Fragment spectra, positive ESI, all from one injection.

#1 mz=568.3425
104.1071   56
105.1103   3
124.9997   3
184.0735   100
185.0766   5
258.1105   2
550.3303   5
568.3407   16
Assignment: Lipid: LPC 22:6 (C30H50NO7P, [M+H]+). Eluted at 1454 s.
Annotated peaks: 568.3407 precursor; 550.3303 C30H49NO6P+ (H2O lost); 104.1071 C5H14NO+

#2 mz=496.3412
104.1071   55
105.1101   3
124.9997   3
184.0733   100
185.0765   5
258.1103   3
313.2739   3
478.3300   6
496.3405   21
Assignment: lysophosphatidylcholine; LPC 16:0; C24H50NO7P; [M+H]+. The spectrum gives chain length, not branching or attachment site. Eluted at 1478 s.
Annotated peaks: 496.3405 precursor; 478.3300 C24H49NO6P+ (H2O lost); 104.1071 C5H14NO+

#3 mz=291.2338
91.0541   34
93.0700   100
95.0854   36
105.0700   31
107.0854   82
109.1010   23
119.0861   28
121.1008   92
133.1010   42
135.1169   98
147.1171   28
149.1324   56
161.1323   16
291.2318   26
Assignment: The ion is C19H31O2+. Class: Fatty Acyls. Eluted at 1435 s.
Annotated peaks: 291.2318 precursor; 161.1323 C12H17+ (C7H14O2 lost); 149.1324 C11H17+ (C8H14O2 lost); 147.1171 C11H15+ (C8H16O2 lost); 135.1169 C10H15+ (C9H16O2 lost); 133.1010 C10H13+ (C9H18O2 lost); 121.1008 C9H13+ (C10H18O2 lost); 119.0861 C9H11+ (C10H20O2 lost); 109.1010 C8H13+ (C11H18O2 lost); 107.0854 C8H11+ (C11H20O2 lost); 105.0700 C8H9+ (C11H22O2 lost); 95.0854 C7H11+ (C12H20O2 lost); 93.0700 C7H9+ (C12H22O2 lost); 91.0541 C7H7+

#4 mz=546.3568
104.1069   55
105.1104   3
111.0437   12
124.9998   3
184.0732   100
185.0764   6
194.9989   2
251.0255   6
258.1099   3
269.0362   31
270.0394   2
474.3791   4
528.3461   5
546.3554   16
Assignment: lysophosphatidylcholine; LPC 20:3; C28H52NO7P; [M+H]+. Eluted at 1489 s.
Annotated peaks: 546.3554 precursor; 528.3461 C28H51NO6P+ (H2O lost); 111.0437 C6H7O2+; 104.1069 C5H14NO+

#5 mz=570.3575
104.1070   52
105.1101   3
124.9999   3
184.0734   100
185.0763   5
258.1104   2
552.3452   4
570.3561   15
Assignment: Level 3: LPC 22:5 | C30H52NO7P | [M+H]+. Eluted at 1492 s.
Annotated peaks: 570.3561 precursor; 552.3452 C30H51NO6P+ (H2O lost); 104.1070 C5H14NO+

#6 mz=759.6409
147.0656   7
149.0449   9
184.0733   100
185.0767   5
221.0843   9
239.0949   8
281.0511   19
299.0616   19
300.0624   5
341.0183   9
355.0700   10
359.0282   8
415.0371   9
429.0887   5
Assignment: Fragments are those of a sphingomyelin. Mass fits SM 38:1;O2, C43H87N2O6P, as [M+H]+. Only the total of carbons and double bonds is known. Eluted at 1779 s.

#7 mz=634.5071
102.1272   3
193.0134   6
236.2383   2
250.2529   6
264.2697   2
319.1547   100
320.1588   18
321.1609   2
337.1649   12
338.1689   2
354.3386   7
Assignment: Likely formula C38H64O6 ([M+NH4]+, ion C38H68NO6+). Class: Benzene and substituted derivatives. Eluted at 1864 s.
Ranked candidates for C38H64O6 [M+NH4]+: 6% CCCCCCCCCCOC(=O)c1ccc(C(=O)OCCCCCCCCC)cc1C(=O)OCCCCCCCCCC (in silico); 4% CC(C)CCCCCCCOC(=O)c1ccc(C(=O)OCCCCCCCC(C)C)c(C(=O)OCCCCCCC(C)C)c1 (in silico); 90% not listed
Annotated peaks: 354.3386 C22H44NO2+; 337.1649 C18H25O6+; 319.1547 C18H23O5+; 250.2529 C17H32N+; 193.0134 C9H5O5+

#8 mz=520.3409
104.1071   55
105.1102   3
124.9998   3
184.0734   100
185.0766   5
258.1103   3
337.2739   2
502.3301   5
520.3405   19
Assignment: lysophosphatidylcholine; LPC 18:2; C26H50NO7P; [M+H]+. Eluted at 1460 s.
Annotated peaks: 520.3405 precursor; 502.3301 C26H49NO6P+ (H2O lost); 104.1071 C5H14NO+

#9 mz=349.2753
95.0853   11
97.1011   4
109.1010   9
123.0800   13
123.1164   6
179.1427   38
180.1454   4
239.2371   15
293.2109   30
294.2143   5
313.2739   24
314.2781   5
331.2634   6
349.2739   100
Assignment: The ion is C22H37O3+. Eluted at 1533 s.
Annotated peaks: 349.2739 precursor; 331.2634 C22H35O2+ (H2O lost); 293.2109 C18H29O3+ (C4H8 lost); 239.2371 C16H31O+ (C6H6O2 lost); 179.1427 C12H19O+ (C10H18O2 lost); 123.1164 C9H15+; 123.0800 C8H11O+; 109.1010 C8H13+; 97.1011 C7H13+; 95.0853 C7H11+

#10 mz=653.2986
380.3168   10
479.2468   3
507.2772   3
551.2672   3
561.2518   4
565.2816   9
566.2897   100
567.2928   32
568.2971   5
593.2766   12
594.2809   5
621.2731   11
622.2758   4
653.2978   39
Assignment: Likely formula C37H40N4O7 ([M+H]+, ion C37H41N4O7+). Class: Tetrapyrroles and derivatives. Eluted at 1615 s.
Ranked candidates for C37H40N4O7 [M+H]+: 15% C=Cc1c(C)c2cc3nc(c4c5nc(cc6[nH]c(cc1[nH]2)c(C)c6CC)C(C)=C5C(=O)OC4(OC)C(=O)OC)C(CCC(=O)OC)C3C; 5% C=Cc1c(C)c2cc3nc(c(C(=O)C(=O)OC)c4nc(cc5[nH]c(cc1[nH]2)c(C)c5CC)C(C)=C4C(=O)OC)C(CCC(=O)OC)C3C (in silico); 80% not listed
Annotated peaks: 653.2978 precursor; 621.2731 C36H37N4O6+ (CH4O lost); 593.2766 C35H37N4O5+ (C2H4O2 lost); 565.2816 C34H37N4O4+ (C3H4O3 lost); 561.2518 C34H33N4O4+ (C3H8O3 lost)

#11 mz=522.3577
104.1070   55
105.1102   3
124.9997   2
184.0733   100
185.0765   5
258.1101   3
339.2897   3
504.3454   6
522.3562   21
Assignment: Level 3: LPC 18:1 | C26H52NO7P | [M+H]+. Eluted at 1494 s.
Annotated peaks: 522.3562 precursor; 504.3454 C26H51NO6P+ (H2O lost); 104.1070 C5H14NO+

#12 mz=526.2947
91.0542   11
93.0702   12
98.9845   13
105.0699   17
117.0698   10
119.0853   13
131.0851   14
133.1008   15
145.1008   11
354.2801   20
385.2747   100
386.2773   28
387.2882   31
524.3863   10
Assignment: Lipid: LPE 22:6 (C27H44NO7P, [M+H]+). Eluted at 1464 s.
Annotated peaks: 387.2882 C25H39O3+ (C2H6NO4P lost); 385.2747 C25H37O3+ (C2H8NO4P lost); 354.2801 C24H36NO+ (C3H9O6P lost); 145.1008 C11H13+; 133.1008 C10H13+; 131.0851 C10H11+; 119.0853 C9H11+; 117.0698 C9H9+; 105.0699 C8H9+; 98.9845 H4O4P+; 93.0702 C7H9+; 91.0542 C7H7+

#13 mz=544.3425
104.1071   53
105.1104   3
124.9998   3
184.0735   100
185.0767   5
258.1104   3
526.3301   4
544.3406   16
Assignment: lysophosphatidylcholine; LPC 20:4; C28H50NO7P; [M+H]+. The chain is known only by its carbons and double bonds. Eluted at 1451 s.
Annotated peaks: 544.3406 precursor; 526.3301 C28H49NO6P+ (H2O lost); 104.1071 C5H14NO+

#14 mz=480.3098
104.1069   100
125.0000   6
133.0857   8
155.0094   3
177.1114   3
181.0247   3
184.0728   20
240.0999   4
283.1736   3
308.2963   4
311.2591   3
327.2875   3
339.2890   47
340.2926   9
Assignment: The ion is C23H47NO7P+. Class: Glycerophospholipids. Eluted at 1506 s.
Annotated peaks: 339.2890 C21H39O3+ (C2H8NO4P lost); 308.2963 C20H38NO+ (C3H9O6P lost); 133.0857 C6H13O3+; 125.0000 C2H6O4P+; 104.1069 C5H14NO+

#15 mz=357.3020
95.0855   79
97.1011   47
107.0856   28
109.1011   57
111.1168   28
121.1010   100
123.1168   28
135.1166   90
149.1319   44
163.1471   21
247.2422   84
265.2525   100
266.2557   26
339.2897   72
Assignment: Lipid MG 18:1 (C21H40O4, [M+H]+), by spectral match. Belongs to monoacylglycerol. Eluted at 1541 s.
Annotated peaks: 339.2897 C21H39O3+ (H2O lost); 265.2525 C18H33O+ (C3H8O3 lost); 247.2422 C18H31+ (C3H10O4 lost); 163.1471 C12H19+ (C9H22O4 lost); 149.1319 C11H17+; 135.1166 C10H15+; 123.1168 C9H15+; 121.1010 C9H13+; 111.1168 C8H15+; 109.1011 C8H13+; 107.0856 C8H11+; 97.1011 C7H13+; 95.0855 C7H11+

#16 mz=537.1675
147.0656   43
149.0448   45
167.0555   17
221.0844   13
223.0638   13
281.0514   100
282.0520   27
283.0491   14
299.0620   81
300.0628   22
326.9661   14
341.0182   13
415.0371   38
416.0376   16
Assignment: Unassigned. Eluted at 1665 s.

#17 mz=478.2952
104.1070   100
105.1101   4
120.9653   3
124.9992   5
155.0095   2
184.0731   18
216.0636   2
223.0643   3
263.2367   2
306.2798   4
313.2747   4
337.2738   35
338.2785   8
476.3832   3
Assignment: The ion is C23H45NO7P+. Class: Glycerophospholipids. Eluted at 1467 s.
Annotated peaks: 337.2738 C21H37O3+ (C2H8NO4P lost); 124.9992 C2H6O4P+; 104.1070 C5H14NO+

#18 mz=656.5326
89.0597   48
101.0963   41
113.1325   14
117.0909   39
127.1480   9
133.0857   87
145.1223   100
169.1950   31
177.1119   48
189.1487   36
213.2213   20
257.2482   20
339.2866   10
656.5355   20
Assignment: Level 3: related to the [M+NH4]+ ion of Polidocanol, CCCCCCCCCCCCOCCOCCOCCOCCOCCOCCOCCOCCOCCO, with +C4H8 (+56.0626 Da). So [M+NH4]+ of C34H70O10. Probably C4H8 more (longer chain); the site is not known. The link is tentative. Eluted at 1565 s.
Annotated peaks: 656.5355 precursor; 257.2482 C16H33O2+; 213.2213 C14H29O+; 189.1487 C10H21O3+; 169.1950 C12H25+; 145.1223 C8H17O2+; 127.1480 C9H19+; 117.0909 C6H13O2+; 113.1325 C8H17+; 101.0963 C6H13O+

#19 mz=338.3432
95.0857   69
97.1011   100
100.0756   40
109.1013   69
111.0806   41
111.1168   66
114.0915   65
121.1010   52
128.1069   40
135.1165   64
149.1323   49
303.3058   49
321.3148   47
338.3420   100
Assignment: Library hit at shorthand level: FA 22:1 amide | C22H43NO | [M+H]+. Double-bond position and branching are not determined. (fatty acid amide). Eluted at 1617 s.
Annotated peaks: 338.3420 precursor; 321.3148 C22H41O+ (NH3 lost); 303.3058 C22H39+ (H2O + NH3 lost); 149.1323 C11H17+ (C11H27NO lost); 135.1165 C10H15+; 128.1069 C7H14NO+; 121.1010 C9H13+; 114.0915 C6H12NO+; 111.1168 C8H15+; 109.1013 C8H13+; 100.0756 C5H10NO+; 97.1011 C7H13+; 95.0857 C7H11+

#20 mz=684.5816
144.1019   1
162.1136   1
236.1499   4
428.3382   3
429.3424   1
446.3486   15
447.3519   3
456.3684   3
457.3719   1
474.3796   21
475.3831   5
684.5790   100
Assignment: [M+H]+ of DGTS 30:0, C40H77NO7 (rule-based lipid annotation). Eluted at 1683 s.
Annotated peaks: 684.5790 precursor; 474.3796 C26H52NO6+; 456.3684 C26H50NO5+; 446.3486 C24H48NO6+; 428.3382 C24H46NO5+; 236.1499 C10H22NO5+; 144.1019 C7H14NO2+

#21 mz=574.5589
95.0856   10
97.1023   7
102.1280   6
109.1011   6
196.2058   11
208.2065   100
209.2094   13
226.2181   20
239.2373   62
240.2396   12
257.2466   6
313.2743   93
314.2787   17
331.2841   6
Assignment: The ion is C38H72NO2+. Another ion of the same compound would help confirm this. Eluted at 1770 s.
Annotated peaks: 257.2466 C16H33O2+; 239.2373 C16H31O+; 226.2181 C14H28NO+; 208.2065 C14H26N+; 196.2058 C13H26N+; 109.1011 C8H13+; 102.1280 C6H16N+; 97.1023 C7H13+; 95.0856 C7H11+

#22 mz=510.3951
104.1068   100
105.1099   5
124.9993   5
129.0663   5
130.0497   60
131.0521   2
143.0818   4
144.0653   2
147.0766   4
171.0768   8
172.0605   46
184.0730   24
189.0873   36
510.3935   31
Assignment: The ion is C26H57NO6P+. Class: Glycerophospholipids. Eluted at 1571 s.
Annotated peaks: 510.3935 precursor; 171.0768 C5H16O4P+; 130.0497 C5H8NO3+; 124.9993 C2H6O4P+; 104.1068 C5H14NO+

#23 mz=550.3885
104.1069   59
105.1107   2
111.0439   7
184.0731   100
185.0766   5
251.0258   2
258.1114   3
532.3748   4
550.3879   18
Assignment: [M+H]+ of LPC 20:1, C28H56NO7P (rule-based lipid annotation). Double-bond position and branching are not determined. Eluted at 1552 s.
Annotated peaks: 550.3879 precursor; 532.3748 C28H55NO6P+ (H2O lost); 111.0439 C6H7O2+; 104.1069 C5H14NO+

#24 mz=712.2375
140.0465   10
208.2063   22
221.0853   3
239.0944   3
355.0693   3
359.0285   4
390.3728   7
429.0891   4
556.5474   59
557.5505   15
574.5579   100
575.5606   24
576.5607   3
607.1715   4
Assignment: Unknown. Eluted at 1740 s.

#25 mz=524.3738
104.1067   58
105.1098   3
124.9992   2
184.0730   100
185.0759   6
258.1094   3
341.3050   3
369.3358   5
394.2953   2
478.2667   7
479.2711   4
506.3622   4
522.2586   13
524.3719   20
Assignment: [M+H]+ of LPC 18:0, C26H54NO7P (rule-based lipid annotation). Eluted at 1547 s.
Annotated peaks: 524.3719 precursor; 506.3622 C26H53NO6P+ (H2O lost); 369.3358 C23H45O3+ (C3H10NO4P lost); 104.1067 C5H14NO+

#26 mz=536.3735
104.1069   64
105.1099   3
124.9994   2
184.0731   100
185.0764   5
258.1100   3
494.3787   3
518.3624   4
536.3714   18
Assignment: LPC 19:1, C27H54NO7P, [M+H]+; lysophosphatidylcholine by its class-specific fragments. Eluted at 1524 s.
Annotated peaks: 536.3714 precursor; 518.3624 C27H53NO6P+ (H2O lost); 104.1069 C5H14NO+

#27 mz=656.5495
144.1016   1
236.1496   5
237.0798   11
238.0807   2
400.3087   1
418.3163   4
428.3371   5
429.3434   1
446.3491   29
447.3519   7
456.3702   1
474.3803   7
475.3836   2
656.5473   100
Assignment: Lipid: DGTS 28:0 (C38H73NO7, [M+H]+). Sum composition; the individual chains are not resolved. Eluted at 1651 s.
Annotated peaks: 656.5473 precursor; 474.3803 C26H52NO6+ (C12H22O lost); 446.3491 C24H48NO6+; 428.3371 C24H46NO5+; 418.3163 C22H44NO6+; 236.1496 C10H22NO5+

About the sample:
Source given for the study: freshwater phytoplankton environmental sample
Instrument: impact
Study design: Phytoplankton and cyanopeptide profiles were studied in three hypertrophic fishponds sampled monthly from April to September. Plankton-net biomass extracts were analysed by LC-MS/MS and GNPS molecular networking.
Preparation in this study: Freeze-dried plankton biomass (~20 mg) ground and extracted 3x with 75% MeOH, evaporated, dissolved in DMSO (4 mg/mL). UHPLC C18 Kinetex column, water/acetonitrile with 0.1% formic acid, Bruker Impact HD ESI-QTOF MS/MS.
Material: plankton net biomass from pond surface water
Extract: 75% methanol in water
Setting: eutrophic fishpond
Method: C18 reversed-phase, ESI positive, Bruker Impact HD QTOF
Dataset: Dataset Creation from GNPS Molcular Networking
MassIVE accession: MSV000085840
